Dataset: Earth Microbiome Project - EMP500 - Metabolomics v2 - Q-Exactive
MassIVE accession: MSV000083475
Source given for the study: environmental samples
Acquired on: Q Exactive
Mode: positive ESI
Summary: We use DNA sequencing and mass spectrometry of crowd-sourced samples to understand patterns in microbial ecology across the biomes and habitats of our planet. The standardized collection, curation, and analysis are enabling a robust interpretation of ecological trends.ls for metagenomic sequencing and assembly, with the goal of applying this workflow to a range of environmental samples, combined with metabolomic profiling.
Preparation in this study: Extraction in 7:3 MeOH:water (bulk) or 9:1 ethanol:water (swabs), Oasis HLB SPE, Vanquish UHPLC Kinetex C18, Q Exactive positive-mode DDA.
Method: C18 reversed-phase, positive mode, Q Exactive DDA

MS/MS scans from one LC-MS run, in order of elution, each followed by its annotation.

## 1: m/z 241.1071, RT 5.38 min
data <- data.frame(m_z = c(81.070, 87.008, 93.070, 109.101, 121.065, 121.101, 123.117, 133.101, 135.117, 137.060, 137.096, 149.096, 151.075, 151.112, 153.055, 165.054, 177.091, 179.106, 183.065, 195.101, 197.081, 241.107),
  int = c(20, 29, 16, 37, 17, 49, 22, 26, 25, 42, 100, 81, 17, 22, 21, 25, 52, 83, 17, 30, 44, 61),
  label = c("C6H9+", "C3H3O3+", "C7H9+", "C8H13+", "C8H9O+", "C9H13+", "C9H15+", "C10H13+", "C10H15+", "C8H9O2+", "C9H13O+", "C10H13O+ (loss of C2H4O4)", "C9H11O2+ (loss of C3H6O3)", "C10H15O+ (loss of C2H2O4)", "C8H9O3+ (loss of C4H8O2)", "C9H9O3+ (loss of C3H8O2)", "C11H13O2+ (loss of CH2O2 + H2O)", "C11H15O2+ (loss of CH2O3)", "C9H11O4+ (loss of C3H6O)", "C11H15O3+ (loss of CH2O2)", "C10H13O4+ (loss of C2H4O)", "C12H17O5+ (precursor)"))
Annotation?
Ion C12H17O5+, likely [M+H]+ of C12H16O5; structure open. Estimated probability 0.86.

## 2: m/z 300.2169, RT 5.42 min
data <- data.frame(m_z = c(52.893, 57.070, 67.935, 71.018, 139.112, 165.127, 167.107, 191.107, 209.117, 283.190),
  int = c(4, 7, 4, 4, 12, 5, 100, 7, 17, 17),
  label = c(NA, "C4H9+", NA, NA, "C9H15O+", "C11H17O+", "C10H15O2+", NA, NA, "C16H27O4+ (loss of NH3)"))
What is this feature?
Ion C16H30NO4+, likely [M+NH4]+ of C16H26O4; structure open. Estimated probability 0.98.

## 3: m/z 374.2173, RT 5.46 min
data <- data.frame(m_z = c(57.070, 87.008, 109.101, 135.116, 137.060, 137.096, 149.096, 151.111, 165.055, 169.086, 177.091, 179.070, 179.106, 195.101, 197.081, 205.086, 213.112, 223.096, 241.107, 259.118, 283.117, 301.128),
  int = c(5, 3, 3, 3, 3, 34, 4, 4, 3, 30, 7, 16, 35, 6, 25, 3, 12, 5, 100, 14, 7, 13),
  label = c("C4H9+", NA, NA, NA, NA, "C9H13O+", "C10H13O+", "C10H15O+", NA, "C9H13O3+", "C11H13O2+", "C10H11O3+", "C11H15O2+", "C11H15O3+", "C10H13O4+", NA, "C11H17O4+", NA, "C12H17O5+", "C12H19O6+", NA, "C14H21O7+ (loss of C4H11N)"))
What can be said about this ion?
Ion C18H32NO7+, likely [M+NH4]+ of C18H28O7; structure open. Estimated probability 1.00.

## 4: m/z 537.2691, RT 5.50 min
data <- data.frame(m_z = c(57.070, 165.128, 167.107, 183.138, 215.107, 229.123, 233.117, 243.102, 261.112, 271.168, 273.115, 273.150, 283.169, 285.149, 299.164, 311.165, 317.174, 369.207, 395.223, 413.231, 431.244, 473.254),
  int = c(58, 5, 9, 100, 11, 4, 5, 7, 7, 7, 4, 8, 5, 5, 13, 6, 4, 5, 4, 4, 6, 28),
  label = c("C4H9+", "C11H17O+", "C10H15O2+", "C11H19O2+", "C14H15O2+", "C15H17O2+", "C14H17O3+", "C15H15O3+", "C15H17O4+", "C18H23O2+", NA, "C17H21O3+", "C19H23O2+", "C18H21O3+", "C19H23O3+", "C20H23O3+", NA, "C23H29O4+", "C25H31O4+", "C25H33O5+", "C25H35O6+", "C27H37O7+ (loss of CH2O2 + H2O)"))
Best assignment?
Ion C28H41O10+, likely [M+H]+ of C28H40O10; structure open. Estimated probability 0.84.

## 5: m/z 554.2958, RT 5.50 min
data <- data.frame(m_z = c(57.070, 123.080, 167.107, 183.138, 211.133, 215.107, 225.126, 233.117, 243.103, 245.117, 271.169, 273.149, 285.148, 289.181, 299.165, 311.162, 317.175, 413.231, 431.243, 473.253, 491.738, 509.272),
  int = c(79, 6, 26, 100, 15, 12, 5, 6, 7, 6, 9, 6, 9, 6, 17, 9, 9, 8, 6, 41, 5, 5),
  label = c("C4H9+", "C8H11O+", "C10H15O2+", "C11H19O2+", "C12H19O3+", "C14H15O2+", NA, "C14H17O3+", NA, "C15H17O3+", "C18H23O2+", "C17H21O3+", "C18H21O3+", NA, "C19H23O3+", NA, "C19H25O4+", NA, "C25H35O6+", "C27H37O7+ (loss of CH7NO3)", NA, NA))
Best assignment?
Ion C28H44NO10+, likely [M+NH4]+ of C28H40O10; structure open. Estimated probability 0.96.

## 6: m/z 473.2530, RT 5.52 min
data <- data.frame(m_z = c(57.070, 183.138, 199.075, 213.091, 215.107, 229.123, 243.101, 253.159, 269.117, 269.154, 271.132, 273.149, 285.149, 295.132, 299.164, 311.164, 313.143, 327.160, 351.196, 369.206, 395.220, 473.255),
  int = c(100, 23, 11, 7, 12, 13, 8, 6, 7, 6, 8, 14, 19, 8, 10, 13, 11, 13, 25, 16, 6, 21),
  label = c("C4H9+", "C11H19O2+", "C13H11O2+", "C14H13O2+", "C14H15O2+", "C15H17O2+", "C15H15O3+", "C18H21O+", "C17H17O3+", "C18H21O2+", "C17H19O3+", "C17H21O3+", "C18H21O3+", "C19H19O3+", "C19H23O3+", "C20H23O3+", "C19H21O4+", "C20H23O4+", "C23H27O3+", "C23H29O4+", "C25H31O4+ (loss of C2H6O3)", "C27H37O7+ (precursor)"))
Identity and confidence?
Ion formula probably C27H37O7+. Estimated probability 0.84.

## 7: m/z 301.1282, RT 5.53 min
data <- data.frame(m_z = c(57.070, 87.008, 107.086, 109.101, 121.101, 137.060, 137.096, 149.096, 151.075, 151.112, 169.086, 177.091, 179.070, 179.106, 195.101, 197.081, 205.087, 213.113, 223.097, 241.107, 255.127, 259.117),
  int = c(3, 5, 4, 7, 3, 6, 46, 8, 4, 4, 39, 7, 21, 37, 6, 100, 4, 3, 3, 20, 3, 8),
  label = c(NA, "C3H3O3+", NA, "C8H13+", NA, "C8H9O2+", "C9H13O+", "C10H13O+", NA, NA, "C9H13O3+", "C11H13O2+", "C10H11O3+", "C11H15O2+", "C11H15O3+", "C10H13O4+", NA, NA, NA, "C12H17O5+ (loss of C2H4O2)", NA, "C12H19O6+ (loss of C2H2O)"))
What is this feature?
Ion C14H21O7+, likely [M+H]+ of C14H20O7; structure open. Estimated probability 0.88.

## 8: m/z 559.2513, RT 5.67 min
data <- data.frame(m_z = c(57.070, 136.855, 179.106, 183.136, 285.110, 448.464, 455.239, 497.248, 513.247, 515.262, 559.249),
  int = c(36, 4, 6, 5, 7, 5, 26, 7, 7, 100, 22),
  label = c("C4H9+", NA, "C11H15O2+", "C9H20NaO2+", "C15H18NaO4+", NA, "C25H36NaO6+", NA, "C27H38NaO8+ (loss of CH2O2)", "C27H40NaO8+ (loss of CO2)", "C28H40NaO10+ (precursor)"))
Best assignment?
Ion C28H40NaO10+, likely [M+Na]+ of C28H40O10; structure open. Estimated probability 0.96.

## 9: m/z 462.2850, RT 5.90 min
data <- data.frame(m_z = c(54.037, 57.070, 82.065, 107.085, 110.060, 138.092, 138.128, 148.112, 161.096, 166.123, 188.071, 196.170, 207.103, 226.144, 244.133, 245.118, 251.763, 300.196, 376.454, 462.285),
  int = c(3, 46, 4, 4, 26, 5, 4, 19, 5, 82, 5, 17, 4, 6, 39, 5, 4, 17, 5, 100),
  label = c(NA, "C4H9+", "C5H8N+", "C8H11+", "C6H8NO+", "C8H12NO+", "C9H16N+", "C10H14N+", "C11H13O+", "C10H16NO+", "C11H10NO2+", "C12H22NO+", NA, "C12H20NO3+", "C15H18NO2+", "C15H17O3+", NA, "C19H26NO2+", NA, "C26H40NO6+ (precursor)"))
Annotation?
Composition C26H40NO6+; not identified further. Estimated probability 0.97.

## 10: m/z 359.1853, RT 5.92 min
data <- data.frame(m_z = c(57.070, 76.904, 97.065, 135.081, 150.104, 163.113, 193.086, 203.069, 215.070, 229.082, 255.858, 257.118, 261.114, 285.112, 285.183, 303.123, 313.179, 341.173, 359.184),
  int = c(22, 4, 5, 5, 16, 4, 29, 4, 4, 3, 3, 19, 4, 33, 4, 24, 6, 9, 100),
  label = c("C4H9+", NA, "C6H9O+", "C9H11O+", "C10H14O+•", NA, "C11H13O3+", NA, "C13H11O3+", NA, NA, "C16H17O3+", NA, "C17H17O4+ (loss of C4H10O)", NA, "C17H19O5+ (loss of C4H8)", "C20H25O3+ (loss of CH2O2)", NA, "C21H27O5+ (precursor)"))
Best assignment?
Composition C21H27O5+; not identified further. Estimated probability 0.99.

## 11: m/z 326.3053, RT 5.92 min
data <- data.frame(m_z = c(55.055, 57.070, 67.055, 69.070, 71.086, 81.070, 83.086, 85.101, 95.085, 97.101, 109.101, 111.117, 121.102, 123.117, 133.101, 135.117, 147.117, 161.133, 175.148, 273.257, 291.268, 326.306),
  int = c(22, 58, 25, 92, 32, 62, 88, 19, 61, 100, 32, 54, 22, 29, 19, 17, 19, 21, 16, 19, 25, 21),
  label = c("C4H7+", "C4H9+", "C5H7+", "C5H9+", "C5H11+", "C6H9+", "C6H11+", "C6H13+", "C7H11+", "C7H13+", "C8H13+", "C8H15+", "C9H13+", "C9H15+", NA, "C10H15+", NA, NA, NA, NA, "C20H35O+ (loss of H2O + NH3)", "C20H40NO2+ (precursor)"))
Annotation?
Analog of FA 18:1 amide; mass difference +44.0262, +C2H4O. 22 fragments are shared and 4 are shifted. So [M+H]+ of C20H39NO2. The formula is firmer than the structure.

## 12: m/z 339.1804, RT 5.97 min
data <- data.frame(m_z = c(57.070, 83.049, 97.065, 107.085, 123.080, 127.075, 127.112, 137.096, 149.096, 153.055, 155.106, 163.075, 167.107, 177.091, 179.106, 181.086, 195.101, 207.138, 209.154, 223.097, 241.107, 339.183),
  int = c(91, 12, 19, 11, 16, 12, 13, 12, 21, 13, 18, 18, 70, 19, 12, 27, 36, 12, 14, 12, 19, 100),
  label = c("C4H9+", "C5H7O+", "C6H9O+", "C8H11+", "C8H11O+", "C7H11O2+", "C8H15O+", "C9H13O+", "C10H13O+", "C8H9O3+", "C9H15O2+", "C10H11O2+", "C10H15O2+", "C11H13O2+", "C11H15O2+", "C10H13O3+", "C11H15O3+", "C13H19O2+", "C13H21O2+", "C12H15O4+", "C12H17O5+ (loss of C6H10O)", "C18H27O6+ (precursor)"))
What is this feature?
Composition C18H27O6+; not identified further. Estimated probability 0.91.

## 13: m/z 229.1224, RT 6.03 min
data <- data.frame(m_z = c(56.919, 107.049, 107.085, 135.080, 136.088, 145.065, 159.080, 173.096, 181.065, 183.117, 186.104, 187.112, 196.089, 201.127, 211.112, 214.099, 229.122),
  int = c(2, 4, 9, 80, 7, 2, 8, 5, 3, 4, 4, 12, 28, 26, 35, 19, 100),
  label = c(NA, "C7H7O+", "C8H11+", "C9H11O+ (loss of C6H6O)", NA, NA, "C11H11O+ (loss of C4H6O)", "C12H13O+ (loss of C3H4O)", NA, "C14H15+ (loss of CH2O2)", NA, "C13H15O+ (loss of C2H2O)", "C14H12O+•", "C14H17O+ (loss of CO)", "C15H15O+ (loss of H2O)", "C14H14O2+•", "C15H17O2+ (precursor)"))
Best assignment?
Composition C15H17O2+; not identified further. Estimated probability 1.00.

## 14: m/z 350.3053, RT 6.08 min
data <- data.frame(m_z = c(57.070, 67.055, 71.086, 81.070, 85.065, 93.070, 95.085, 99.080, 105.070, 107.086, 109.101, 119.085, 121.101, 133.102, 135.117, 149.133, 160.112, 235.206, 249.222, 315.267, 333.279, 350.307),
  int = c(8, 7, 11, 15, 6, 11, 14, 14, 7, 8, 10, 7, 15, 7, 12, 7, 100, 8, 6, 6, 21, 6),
  label = c("C4H9+", "C5H7+", "C5H11+", "C6H9+", "C5H9O+", "C7H9+", "C7H11+", "C6H11O+", "C8H9+", "C8H11+", "C8H13+", "C9H11+", "C9H13+", "C10H13+", "C10H15+", "C11H17+", "C11H14N+", "C16H27O+", "C17H29O+", "C22H35O+ (loss of H2O + NH3)", "C22H37O2+ (loss of NH3)", "C22H40NO2+ (precursor)"))
What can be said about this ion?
Composition C22H40NO2+; not identified further. Estimated probability 1.00.

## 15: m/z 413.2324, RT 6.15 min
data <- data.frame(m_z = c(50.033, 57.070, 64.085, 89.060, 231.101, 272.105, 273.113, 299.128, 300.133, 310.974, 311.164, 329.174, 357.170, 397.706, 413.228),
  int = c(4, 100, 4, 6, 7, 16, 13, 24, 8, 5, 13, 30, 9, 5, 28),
  label = c(NA, "C4H9+", NA, NA, "C14H15O3+", "C16H16O4+•", "C16H17O4+", "C18H19O4+", NA, NA, "C20H23O3+", NA, "C21H25O5+ (loss of C4H8)", NA, "C25H33O5+ (precursor)"))
Which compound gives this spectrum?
Composition C25H33O5+; not identified further. Estimated probability 0.99.

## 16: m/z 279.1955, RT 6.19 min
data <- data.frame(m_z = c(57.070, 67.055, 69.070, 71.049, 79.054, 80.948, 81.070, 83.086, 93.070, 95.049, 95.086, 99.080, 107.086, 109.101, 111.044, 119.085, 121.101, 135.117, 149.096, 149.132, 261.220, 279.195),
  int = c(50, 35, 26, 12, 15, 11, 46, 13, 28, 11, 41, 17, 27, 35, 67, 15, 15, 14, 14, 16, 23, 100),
  label = c("C4H9+", "C5H7+", "C5H9+", "C4H7O+", "C6H7+", NA, "C6H9+", "C6H11+", "C7H9+", "C6H7O+", "C7H11+", "C6H11O+", "C8H11+", "C8H13+", "C6H7O2+", "C9H11+", "C9H13+", "C10H15+", "C10H13O+", "C11H17+", NA, "C17H27O3+ (precursor)"))
What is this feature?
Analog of FA 18:4; mass difference +1.9793, +O -CH2. 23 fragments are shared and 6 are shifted. Ion C17H27O3+, neutral C17H26O3. The formula is firmer than the structure.

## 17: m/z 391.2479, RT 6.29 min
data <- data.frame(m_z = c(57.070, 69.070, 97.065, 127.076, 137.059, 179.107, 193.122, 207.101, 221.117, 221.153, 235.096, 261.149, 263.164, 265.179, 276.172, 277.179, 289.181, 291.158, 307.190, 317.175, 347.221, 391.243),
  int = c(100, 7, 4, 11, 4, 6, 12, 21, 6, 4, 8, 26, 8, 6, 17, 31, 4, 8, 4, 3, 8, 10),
  label = c("C4H9+", "C5H9+", "C6H9O+", "C7H11O2+", NA, "C11H15O2+", "C12H17O2+", "C12H15O3+", "C13H17O3+", "C14H21O2+", "C13H15O4+", "C16H21O3+", "C16H23O3+", "C16H25O3+", "C17H24O3+•", "C17H25O3+", NA, NA, NA, NA, "C21H31O4+ (loss of C2H4O)", "C23H35O5+ (precursor)"))
Best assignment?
Ion C23H35O5+, likely [M+H]+ of C23H34O5; structure open. Estimated probability 0.75.

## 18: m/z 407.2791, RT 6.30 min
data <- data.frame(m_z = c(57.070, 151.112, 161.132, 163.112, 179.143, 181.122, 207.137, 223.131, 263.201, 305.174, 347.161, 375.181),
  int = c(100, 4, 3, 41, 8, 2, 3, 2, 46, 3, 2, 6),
  label = c("C4H9+", NA, NA, "C11H15O+", "C12H19O+", NA, NA, NA, "C17H27O2+", NA, NA, NA))
Which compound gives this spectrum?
Ion formula probably C24H39O5+. Estimated probability 0.82.

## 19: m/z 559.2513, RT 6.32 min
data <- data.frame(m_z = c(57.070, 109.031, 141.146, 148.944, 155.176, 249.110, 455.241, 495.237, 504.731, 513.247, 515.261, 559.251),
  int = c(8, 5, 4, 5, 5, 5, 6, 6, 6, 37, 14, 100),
  label = c("C4H9+", NA, NA, NA, NA, "C12H18NaO4+", "C25H36NaO6+", "C27H36NaO7+ (loss of CH2O2 + H2O)", NA, "C27H38NaO8+ (loss of CH2O2)", "C27H40NaO8+ (loss of CO2)", "C28H40NaO10+ (precursor)"))
Annotation?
Composition C28H40NaO10+; not identified further. Estimated probability 0.96.

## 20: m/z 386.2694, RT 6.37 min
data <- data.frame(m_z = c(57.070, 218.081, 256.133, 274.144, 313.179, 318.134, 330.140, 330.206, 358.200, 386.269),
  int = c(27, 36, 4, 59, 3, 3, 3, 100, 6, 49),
  label = c("C4H9+", "C12H12NO3+", NA, "C16H20NO3+", NA, NA, NA, "C20H28NO3+ (loss of C4H8)", NA, "C24H36NO3+ (precursor)"))
What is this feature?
Ion C24H36NO3+, likely [M+H]+ of C24H35NO3; structure open. Estimated probability 0.96.
